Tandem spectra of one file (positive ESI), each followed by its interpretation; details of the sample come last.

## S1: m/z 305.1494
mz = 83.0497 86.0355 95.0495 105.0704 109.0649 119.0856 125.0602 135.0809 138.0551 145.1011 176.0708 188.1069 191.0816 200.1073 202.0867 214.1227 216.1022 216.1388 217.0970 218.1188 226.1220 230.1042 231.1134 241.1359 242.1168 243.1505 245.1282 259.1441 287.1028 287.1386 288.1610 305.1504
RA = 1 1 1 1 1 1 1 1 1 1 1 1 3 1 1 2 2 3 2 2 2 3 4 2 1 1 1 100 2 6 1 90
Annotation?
Ion formula C16H21N2O4+; adduct and structure open. RT = 2.5 min.
Candidates for C16H20N2O4 [M+H]+, with the chance of each: O=C1CC2OCC=C3CN4CCC5(C(=O)O)C(N1)C2C3CC45 0.06; CCC1=C(C=C2NC(=O)C(CCC(=O)O)=C2C)NC(=O)C1C 0.05; CCC1C(=O)NC(C=C2NC(=O)C(CCC(=O)O)=C2C)=C1C 0.04; other 0.85
Annotated peaks: 231.1134: C13H15N2O2+ loss of C3H6O2; 259.1441: C15H19N2O2+ loss of CH2O2; 287.1386: C16H19N2O3+ loss of H2O; 305.1504: C16H21N2O4+ precursor

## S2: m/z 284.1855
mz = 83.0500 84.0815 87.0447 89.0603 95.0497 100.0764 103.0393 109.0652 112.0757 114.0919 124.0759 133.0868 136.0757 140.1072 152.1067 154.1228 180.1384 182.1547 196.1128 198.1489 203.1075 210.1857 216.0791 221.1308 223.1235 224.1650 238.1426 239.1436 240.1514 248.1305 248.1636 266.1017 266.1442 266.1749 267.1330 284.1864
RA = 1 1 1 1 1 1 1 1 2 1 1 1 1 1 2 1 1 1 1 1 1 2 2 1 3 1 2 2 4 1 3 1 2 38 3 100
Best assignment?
Ion formula C15H26NO4+; adduct and structure open. RT = 2.5 min.
Annotated peaks: 112.0757: C6H10NO+ loss of C9H16O3; 152.1067: C9H14NO+ loss of C6H12O3; 210.1857: C13H24NO+ loss of C2H2O3; 266.1749: C15H24NO3+ loss of H2O; 284.1864: C15H26NO4+ precursor

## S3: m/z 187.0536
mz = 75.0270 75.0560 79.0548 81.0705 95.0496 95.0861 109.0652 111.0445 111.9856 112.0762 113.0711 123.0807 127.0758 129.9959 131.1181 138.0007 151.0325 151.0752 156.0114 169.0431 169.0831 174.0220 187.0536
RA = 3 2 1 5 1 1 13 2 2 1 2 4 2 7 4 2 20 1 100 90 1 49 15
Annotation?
C7H11N2O2S+; most likely C7H10N2O2S as [M+H]+. No structure assigned. Class: Azoles. RT = 2.7 min.
Candidates for C7H10N2O2S [M+H]+, with the chance of each: 2-(1-hydroxyethyl)-N-methyl-1,3-thiazole-4-carboxamide, CNC(=O)c1csc(C(C)O)n1 0.47; other 0.53
Annotated peaks: 81.0705: C6H9+ loss of CH2N2O2S; 109.0652: C7H9O+ loss of H2N2OS; 129.9959: C4H4NO2S+ loss of C3H7N; 151.0325: C7H7N2S+ loss of 2 H2O; 156.0114: C6H6NO2S+ loss of CH5N; 169.0431: C7H9N2OS+ loss of H2O; 187.0536: C7H11N2O2S+ precursor

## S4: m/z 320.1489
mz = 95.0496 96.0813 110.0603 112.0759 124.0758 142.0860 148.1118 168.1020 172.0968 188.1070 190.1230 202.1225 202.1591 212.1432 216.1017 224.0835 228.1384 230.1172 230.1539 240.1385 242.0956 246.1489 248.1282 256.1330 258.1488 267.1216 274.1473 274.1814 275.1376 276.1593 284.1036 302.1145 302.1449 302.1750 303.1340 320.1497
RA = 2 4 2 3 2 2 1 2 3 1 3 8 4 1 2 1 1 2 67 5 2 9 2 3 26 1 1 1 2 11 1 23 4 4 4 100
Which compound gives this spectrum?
C17H22NO5+; most likely C17H21NO5 as [M+H]+. No structure assigned. RT = 2.8 min.
Annotated peaks: 96.0813: C6H10N+; 112.0759: C6H10NO+; 172.0968: C8H14NO3+ loss of C9H8O2; 190.1230: C12H16NO+ loss of C5H6O4; 202.1225: C13H16NO+ loss of C4H6O4; 202.1591: C14H20N+ loss of C3H2O5; 230.1539: C15H20NO+ loss of C2H2O4; 240.1385: C16H18NO+ loss of CH4O4; 246.1489: C15H20NO2+ loss of C2H2O3; 258.1488: C16H20NO2+ loss of CH2O3; 276.1593: C16H22NO3+ loss of CO2; 302.1145: C17H18O5+•; 320.1497: C17H22NO5+ precursor

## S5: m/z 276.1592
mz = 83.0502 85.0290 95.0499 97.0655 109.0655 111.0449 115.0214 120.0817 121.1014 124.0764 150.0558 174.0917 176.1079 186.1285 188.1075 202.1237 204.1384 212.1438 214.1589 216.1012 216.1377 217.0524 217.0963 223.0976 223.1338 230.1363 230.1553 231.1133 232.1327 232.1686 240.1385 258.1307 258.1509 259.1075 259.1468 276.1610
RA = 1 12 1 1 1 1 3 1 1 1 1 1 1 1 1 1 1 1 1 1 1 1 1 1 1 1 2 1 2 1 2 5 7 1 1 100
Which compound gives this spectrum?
Ion formula C16H22NO3+; adduct and structure open. RT = 2.9 min.
Annotated peaks: 83.0502: C5H7O+ loss of C11H15NO2; 85.0290: C4H5O2+ loss of C12H17NO; 95.0499: C6H7O+ loss of C10H15NO2; 97.0655: C6H9O+ loss of C10H13NO2; 109.0655: C7H9O+ loss of C9H13NO2; 111.0449: C6H7O2+ loss of C10H15NO; 120.0817: C8H10N+ loss of C8H12O3; 124.0764: C7H10NO+ loss of C9H12O2; 150.0558: C8H8NO2+ loss of C8H14O; 174.0917: C11H12NO+ loss of C5H10O2; 176.1079: C11H14NO+ loss of C5H8O2; 186.1285: C13H16N+ loss of C3H6O3; 188.1075: C12H14NO+ loss of C4H8O2; 202.1237: C13H16NO+ loss of C3H6O2; 204.1384: C13H18NO+ loss of C3H4O2; 212.1438: C15H18N+ loss of CH2O2 + H2O; 214.1589: C15H20N+ loss of CH2O3; 216.1377: C14H18NO+ loss of C2H4O2; 223.1338: C13H19O3+ loss of C3H3N; 230.1553: C15H20NO+ loss of CH2O2; 232.1327: C14H18NO2+ loss of C2H4O; 240.1385: C16H18NO+ loss of 2 H2O; 276.1610: C16H22NO3+ precursor

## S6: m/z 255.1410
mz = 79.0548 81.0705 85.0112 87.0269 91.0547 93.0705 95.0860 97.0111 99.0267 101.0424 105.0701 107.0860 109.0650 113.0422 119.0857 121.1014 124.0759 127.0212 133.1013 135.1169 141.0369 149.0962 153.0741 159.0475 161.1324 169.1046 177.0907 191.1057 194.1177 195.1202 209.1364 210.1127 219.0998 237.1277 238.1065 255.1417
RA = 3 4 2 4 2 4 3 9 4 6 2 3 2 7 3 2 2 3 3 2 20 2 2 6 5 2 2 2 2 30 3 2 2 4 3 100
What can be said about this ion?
Ion formula C14H23O2S+; adduct and structure open. RT = 3.0 min.
Annotated peaks: 79.0548: C6H7+ loss of C8H16O2S; 81.0705: C6H9+ loss of C8H14O2S; 85.0112: C4H5S+ loss of C10H18O2; 87.0269: C4H7S+ loss of C10H16O2; 91.0547: C7H7+ loss of C7H16O2S; 93.0705: C7H9+ loss of C7H14O2S; 95.0860: C7H11+ loss of C7H12O2S; 97.0111: C5H5S+ loss of C9H18O2; 99.0267: C5H7S+ loss of C9H16O2; 101.0424: C5H9S+ loss of C9H14O2; 105.0701: C8H9+ loss of C6H14O2S; 107.0860: C8H11+ loss of C6H12O2S; 109.0650: C7H9O+ loss of C7H14OS; 113.0422: C6H9S+ loss of C8H14O2; 119.0857: C9H11+ loss of C5H12O2S; 127.0212: C6H7OS+ loss of C8H16O; 135.1169: C10H15+ loss of C4H8O2S; 141.0369: C7H9OS+ loss of C7H14O; 149.0962: C10H13O+ loss of C4H10OS; 153.0741: C9H13S+ loss of C5H10O2; 159.0475: C7H11O2S+ loss of C7H12; 161.1324: C12H17+ loss of C2H6O2S; 169.1046: C10H17S+ loss of C4H6O2; 177.0907: C11H13O2+ loss of C3H10S; 195.1202: C12H19S+ loss of C2H4O2; 209.1364: C13H21S+ loss of CH2O2; 255.1417: C14H23O2S+ precursor

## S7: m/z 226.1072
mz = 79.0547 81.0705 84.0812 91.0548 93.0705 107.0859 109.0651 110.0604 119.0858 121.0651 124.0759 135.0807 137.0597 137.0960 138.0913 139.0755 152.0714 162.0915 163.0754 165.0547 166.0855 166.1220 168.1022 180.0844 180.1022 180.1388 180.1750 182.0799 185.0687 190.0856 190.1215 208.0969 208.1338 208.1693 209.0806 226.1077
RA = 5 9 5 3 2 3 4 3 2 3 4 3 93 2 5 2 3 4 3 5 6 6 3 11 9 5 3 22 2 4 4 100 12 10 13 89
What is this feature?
C11H16NO4+; most likely C11H15NO4 as [M+H]+. No structure assigned. RT = 3.0 min.
Annotated peaks: 79.0547: C6H7+ loss of C5H9NO4; 81.0705: C6H9+ loss of C5H7NO4; 84.0812: C5H10N+ loss of C6H6O4; 124.0759: C7H10NO+ loss of C4H6O3; 137.0597: C8H9O2+ loss of C3H7NO2; 138.0913: C8H12NO+ loss of C3H4O3; 165.0547: C9H9O3+ loss of C2H7NO; 180.1022: C10H14NO2+ loss of CH2O2; 190.0856: C11H12NO2+ loss of 2 H2O; 208.0969: C11H14NO3+ loss of H2O; 209.0806: C11H13O4+ loss of NH3; 226.1077: C11H16NO4+ precursor

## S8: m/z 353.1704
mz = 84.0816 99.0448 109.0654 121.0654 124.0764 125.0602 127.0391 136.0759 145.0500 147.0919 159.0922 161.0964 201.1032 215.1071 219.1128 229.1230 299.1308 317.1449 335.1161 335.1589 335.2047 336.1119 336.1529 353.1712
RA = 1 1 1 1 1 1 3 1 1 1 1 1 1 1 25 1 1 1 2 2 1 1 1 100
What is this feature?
Tentative composition C17H25N2O6+. RT = 3.0 min.
Annotated peaks: 127.0391: C6H7O3+; 145.0500: C6H9O4+; 159.0922: C10H11N2+ loss of C7H14O6; 219.1128: C12H15N2O2+ loss of C5H10O4; 353.1712: C17H25N2O6+ precursor

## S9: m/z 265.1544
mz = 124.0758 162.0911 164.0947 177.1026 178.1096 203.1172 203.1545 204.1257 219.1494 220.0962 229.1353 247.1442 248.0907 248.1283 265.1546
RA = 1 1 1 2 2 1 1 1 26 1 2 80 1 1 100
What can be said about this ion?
Ion formula C14H21N2O3+; adduct and structure open. RT = 3.1 min.
Annotated peaks: 219.1494: C13H19N2O+ loss of CH2O2; 247.1442: C14H19N2O2+ loss of H2O; 265.1546: C14H21N2O3+ precursor

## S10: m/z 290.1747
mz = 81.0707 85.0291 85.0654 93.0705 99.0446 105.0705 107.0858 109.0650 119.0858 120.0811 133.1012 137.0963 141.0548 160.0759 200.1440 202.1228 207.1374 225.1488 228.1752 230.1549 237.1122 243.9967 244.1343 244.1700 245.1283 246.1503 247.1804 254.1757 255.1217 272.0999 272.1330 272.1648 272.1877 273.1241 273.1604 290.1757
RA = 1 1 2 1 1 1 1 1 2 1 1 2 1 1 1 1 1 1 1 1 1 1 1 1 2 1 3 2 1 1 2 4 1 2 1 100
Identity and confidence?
Ion formula C17H24NO3+; adduct and structure open. RT = 3.1 min.
Annotated peaks: 81.0707: C6H9+; 85.0291: C4H5O2+; 85.0654: C5H9O+; 93.0705: C7H9+ loss of C10H15NO3; 99.0446: C5H7O2+ loss of C12H17NO; 105.0705: C8H9+ loss of C9H15NO3; 107.0858: C8H11+ loss of C9H13NO3; 109.0650: C7H9O+ loss of C10H15NO2; 119.0858: C9H11+ loss of C8H13NO3; 120.0811: C8H10N+ loss of C9H14O3; 137.0963: C9H13O+ loss of C8H11NO2; 141.0548: C7H9O3+ loss of C10H15N; 160.0759: C10H10NO+ loss of C7H14O2; 200.1440: C14H18N+ loss of C3H6O3; 202.1228: C13H16NO+ loss of C4H8O2; 207.1374: C13H19O2+ loss of C4H5NO; 225.1488: C13H21O3+ loss of C4H3N; 228.1752: C16H22N+ loss of CH2O3; 230.1549: C15H20NO+ loss of C2H4O2; 244.1343: C15H18NO2+ loss of C2H6O; 244.1700: C16H22NO+ loss of CH2O2; 272.1648: C17H22NO2+ loss of H2O; 290.1757: C17H24NO3+ precursor

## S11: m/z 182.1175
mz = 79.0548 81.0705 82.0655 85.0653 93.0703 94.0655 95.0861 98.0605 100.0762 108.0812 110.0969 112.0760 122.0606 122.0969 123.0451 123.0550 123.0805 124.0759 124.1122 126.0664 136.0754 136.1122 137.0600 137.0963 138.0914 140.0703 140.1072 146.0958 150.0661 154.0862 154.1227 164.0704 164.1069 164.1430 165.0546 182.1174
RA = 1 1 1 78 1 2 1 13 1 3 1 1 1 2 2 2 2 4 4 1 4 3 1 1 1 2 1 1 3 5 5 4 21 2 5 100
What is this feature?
Ion formula C10H16NO2+; adduct and structure open. RT = 3.1 min.
Annotated peaks: 85.0653: C5H9O+ loss of C5H7NO; 98.0605: C5H8NO+ loss of C5H8O; 108.0812: C7H10N+ loss of C3H6O2; 124.0759: C7H10NO+ loss of C3H6O; 124.1122: C8H14N+ loss of C2H2O2; 136.0754: C8H10NO+ loss of C2H6O; 136.1122: C9H14N+ loss of CH2O2; 154.0862: C8H12NO2+ loss of C2H4; 154.1227: C9H16NO+ loss of CO; 164.1069: C10H14NO+ loss of H2O; 182.1174: C10H16NO2+ precursor

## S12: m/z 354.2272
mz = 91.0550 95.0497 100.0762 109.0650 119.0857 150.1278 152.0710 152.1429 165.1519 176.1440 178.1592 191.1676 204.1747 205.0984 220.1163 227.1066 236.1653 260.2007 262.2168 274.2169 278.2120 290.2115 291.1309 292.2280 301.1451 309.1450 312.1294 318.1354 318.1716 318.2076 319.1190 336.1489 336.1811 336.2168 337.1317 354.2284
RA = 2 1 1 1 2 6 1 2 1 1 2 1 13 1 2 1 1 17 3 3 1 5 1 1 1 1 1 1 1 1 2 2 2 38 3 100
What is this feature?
C19H32NO5+; most likely C19H31NO5 as [M+H]+. No structure assigned. RT = 3.2 min.
Annotated peaks: 91.0550: C7H7+; 119.0857: C9H11+; 150.1278: C10H16N+; 152.1429: C10H18N+; 178.1592: C12H20N+ loss of C7H12O5; 204.1747: C14H22N+ loss of C5H10O5; 260.2007: C17H26NO+ loss of C2H6O4; 262.2168: C17H28NO+ loss of C2H4O4; 274.2169: C18H28NO+ loss of CH4O4; 290.2115: C18H28NO2+ loss of CH2O2 + H2O; 336.2168: C19H30NO4+ loss of H2O; 354.2284: C19H32NO5+ precursor

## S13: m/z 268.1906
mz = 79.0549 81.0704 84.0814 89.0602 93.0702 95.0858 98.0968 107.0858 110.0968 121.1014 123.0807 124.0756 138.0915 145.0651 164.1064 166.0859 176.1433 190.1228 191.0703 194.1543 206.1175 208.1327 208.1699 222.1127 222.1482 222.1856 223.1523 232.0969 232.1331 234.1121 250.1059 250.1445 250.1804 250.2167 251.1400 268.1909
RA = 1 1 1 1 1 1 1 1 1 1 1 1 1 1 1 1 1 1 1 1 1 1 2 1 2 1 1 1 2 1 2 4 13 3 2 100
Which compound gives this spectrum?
Ion formula C15H26NO3+; adduct and structure open. RT = 3.2 min.
Annotated peaks: 79.0549: C6H7+ loss of C9H19NO3; 81.0704: C6H9+ loss of C9H17NO3; 84.0814: C5H10N+ loss of C10H16O3; 93.0702: C7H9+ loss of C8H17NO3; 95.0858: C7H11+ loss of C8H15NO3; 98.0968: C6H12N+ loss of C9H14O3; 107.0858: C8H11+ loss of C7H15NO3; 110.0968: C7H12N+ loss of C8H14O3; 123.0807: C8H11O+ loss of C7H15NO2; 124.0756: C7H10NO+ loss of C8H16O2; 138.0915: C8H12NO+ loss of C7H14O2; 145.0651: C10H9O+ loss of C5H17NO2; 164.1064: C10H14NO+ loss of C5H12O2; 166.0859: C9H12NO2+ loss of C6H14O; 176.1433: C12H18N+ loss of C3H8O3; 190.1228: C12H16NO+ loss of C3H10O2; 194.1543: C12H20NO+ loss of C3H6O2; 206.1175: C12H16NO2+ loss of C3H10O; 208.1327: C12H18NO2+ loss of C3H8O; 208.1699: C13H22NO+ loss of C2H4O2; 222.1856: C14H24NO+ loss of CH2O2; 250.1804: C15H24NO2+ loss of H2O; 268.1909: C15H26NO3+ precursor

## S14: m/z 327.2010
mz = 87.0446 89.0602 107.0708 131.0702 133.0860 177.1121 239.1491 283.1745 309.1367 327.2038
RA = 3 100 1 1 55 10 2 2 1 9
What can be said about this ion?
Ion formula C14H31O8+; adduct and structure open. RT = 3.2 min.
Annotated peaks: 89.0602: C4H9O2+; 177.1121: C8H17O4+ loss of C6H14O4; 327.2038: C14H31O8+ precursor

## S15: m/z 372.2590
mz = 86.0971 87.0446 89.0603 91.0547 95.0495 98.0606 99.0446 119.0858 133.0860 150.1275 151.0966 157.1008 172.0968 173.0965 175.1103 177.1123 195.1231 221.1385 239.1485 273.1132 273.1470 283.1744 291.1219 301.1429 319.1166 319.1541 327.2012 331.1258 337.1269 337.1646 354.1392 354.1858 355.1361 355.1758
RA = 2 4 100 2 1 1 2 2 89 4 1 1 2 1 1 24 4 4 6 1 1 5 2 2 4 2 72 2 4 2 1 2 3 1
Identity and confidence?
C16H38NO8+; most likely C16H34O8 as [M+NH4]+. No structure assigned. Class: Organooxygen compounds. RT = 3.2 min.
Candidates for C16H34O8 [M+NH4]+, with the chance of each: CCOCCOCCOCCOCCOCCOCCOCCO 0.20; other 0.80
Annotated peaks: 89.0603: C4H9O2+; 177.1123: C8H17O4+ loss of C8H21NO4; 239.1485: C10H23O6+ loss of C6H15NO2; 327.2012: C14H31O8+ loss of C2H7N

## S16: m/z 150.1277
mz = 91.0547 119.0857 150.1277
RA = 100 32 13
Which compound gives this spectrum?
Ion formula C10H16N+; adduct and structure open. Class: Benzene and substituted derivatives. RT = 3.3 min.
Annotated peaks: 91.0547: C7H7+ loss of C3H9N; 119.0857: C9H11+ loss of CH5N; 150.1277: C10H16N+ precursor

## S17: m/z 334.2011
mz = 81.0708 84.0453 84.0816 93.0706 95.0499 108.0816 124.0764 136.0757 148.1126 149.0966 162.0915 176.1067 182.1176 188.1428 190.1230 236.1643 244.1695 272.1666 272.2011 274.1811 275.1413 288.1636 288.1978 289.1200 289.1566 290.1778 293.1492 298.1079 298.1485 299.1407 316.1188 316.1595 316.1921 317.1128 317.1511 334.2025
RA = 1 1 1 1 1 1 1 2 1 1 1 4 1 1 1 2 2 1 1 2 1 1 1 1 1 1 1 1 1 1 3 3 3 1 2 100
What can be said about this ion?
Ion formula C19H28NO4+; adduct and structure open. RT = 3.3 min.
Annotated peaks: 81.0708: C6H9+; 84.0453: C4H6NO+; 84.0816: C5H10N+; 93.0706: C7H9+; 95.0499: C6H7O+; 108.0816: C7H10N+; 124.0764: C7H10NO+; 136.0757: C8H10NO+ loss of C11H18O3; 148.1126: C10H14N+ loss of C9H14O4; 149.0966: C10H13O+ loss of C9H15NO3; 162.0915: C10H12NO+ loss of C9H16O3; 176.1067: C11H14NO+ loss of C8H14O3; 182.1176: C10H16NO2+ loss of C9H12O2; 188.1428: C13H18N+ loss of C6H10O4; 190.1230: C12H16NO+ loss of C7H12O3; 236.1643: C14H22NO2+ loss of C5H6O2; 244.1695: C16H22NO+ loss of C3H6O3; 272.2011: C18H26NO+ loss of CH2O3; 274.1811: C17H24NO2+ loss of C2H4O2; 316.1921: C19H26NO3+ loss of H2O; 334.2025: C19H28NO4+ precursor

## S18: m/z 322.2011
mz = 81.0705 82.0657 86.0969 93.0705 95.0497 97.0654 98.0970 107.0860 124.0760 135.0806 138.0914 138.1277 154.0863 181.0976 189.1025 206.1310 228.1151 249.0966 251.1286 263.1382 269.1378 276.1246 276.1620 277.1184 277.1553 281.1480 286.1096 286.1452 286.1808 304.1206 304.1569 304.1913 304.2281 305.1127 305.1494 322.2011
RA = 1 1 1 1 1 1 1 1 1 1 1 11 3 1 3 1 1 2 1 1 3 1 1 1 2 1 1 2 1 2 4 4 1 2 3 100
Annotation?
Ion formula C18H28NO4+; adduct and structure open. RT = 3.3 min.
Annotated peaks: 81.0705: C6H9+; 82.0657: C5H8N+; 86.0969: C5H12N+; 93.0705: C7H9+; 95.0497: C6H7O+; 97.0654: C6H9O+; 98.0970: C6H12N+; 107.0860: C8H11+; 124.0760: C7H10NO+ loss of C11H18O3; 135.0806: C9H11O+ loss of C9H17NO3; 138.0914: C8H12NO+ loss of C10H16O3; 138.1277: C9H16N+ loss of C9H12O4; 154.0863: C8H12NO2+ loss of C10H16O2; 206.1310: C13H18O2+•; 228.1151: C15H16O2+•; 251.1286: C14H19O4+ loss of C4H9N; 286.1808: C18H24NO2+ loss of 2 H2O; 304.1913: C18H26NO3+ loss of H2O; 322.2011: C18H28NO4+ precursor

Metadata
Source given for the study: environmental samples
Mass spectrometer: Q Exactive
Preparation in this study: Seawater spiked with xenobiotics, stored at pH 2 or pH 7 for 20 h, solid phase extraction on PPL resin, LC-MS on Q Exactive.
Setting: coastal seawater pier
Treatment: xenobiotic mix spike
Time: 20 h
Dose: 100 ng
Material: seawater extracted on PPL resin
Storage ph: 7
Data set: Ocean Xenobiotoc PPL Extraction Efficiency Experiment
Tags: DOM, Xenobiotics, PPL Solid Phase Extraction, Extraction Efficiency, Non-Targeted Screening
